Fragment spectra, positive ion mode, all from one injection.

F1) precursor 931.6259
931.6365 5
468.3210 8
467.3190 23
466.3163 100 C26H44NO6+
450.3133 3
449.3068 15
448.3044 68 C26H42NO5+
432.3009 6
431.2974 30
430.2951 90 C26H40NO4+
414.2893 5
413.2859 26
412.2840 87 C26H38NO3+
337.2540 10 C24H33O+
-> Ion formula C52H87N2O12+; adduct and structure open. Class: Steroids and steroid derivatives. Eluted at 5.1 min.

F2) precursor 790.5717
606.5534 14
605.5514 42 C39H73O4+ loss of C7H8NO3P
598.9917 12
375.1494 11
335.2378 11 C24H31O+
296.1970 11 C13H31NO4P+
186.0786 12
185.0747 24
184.0739 100
164.0091 13
125.1351 11
125.0017 13
117.0931 11
89.0559 11
-> [M+H]+ of PC O-38:7, C46H80NO7P (rule-based lipid annotation). Eluted at 7.9 min.

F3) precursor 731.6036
592.5385 4
591.5289 4
421.2855 5
406.2984 4
392.2898 4
378.2973 5
375.2916 5
351.2190 4
338.2725 4
315.2016 4
310.8934 3
186.0785 4
185.0762 11
184.0727 100 C5H15NO4P+
-> sphingomyelin; SM 36:1;O2; C41H83N2O6P; [M+H]+. Eluted at 8.7 min.

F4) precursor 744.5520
606.5427 21 C38H72NO4+ loss of C3H7O4P
605.5510 38 C39H73O4+ loss of C2H6NO4P
604.5356 25
603.5336 23 C39H71O4+ loss of C2H8NO4P
465.3126 8
361.3003 8
260.1748 6
247.2922 6
227.2018 12 C14H27O2+
199.1673 7
184.0729 100 C5H15NO4P+
164.0075 10
135.1194 6
120.9722 6
-> Ion formula C41H79NO8P+; adduct and structure open. Class: Glycerophospholipids. Eluted at 9.7 min.

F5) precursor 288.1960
288.1966 78 C18H26NO2+ (precursor)
286.1824 11
202.0869 14 C12H12NO2+ loss of C6H14
200.0696 11
188.0698 27 C11H10NO2+ loss of C7H16
186.0556 52
176.0659 16
175.1144 10
175.0632 100 C10H9NO2+•
174.0574 11
147.0681 24 C9H9NO+•
146.0597 37 C9H8NO+ loss of C9H18O
145.9884 9
124.0851 20
-> Ion formula C18H26NO2+; adduct and structure open. Class: Quinolines and derivatives. Eluted at 10.9 min.

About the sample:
Source: Pseudomonas aeruginosa
Mass spectrometer: maXis
Strain: PACF09
Treatment: no bicarbonate (control)
Data set: Bicarbonate and Pseudomonas 3D
Accession: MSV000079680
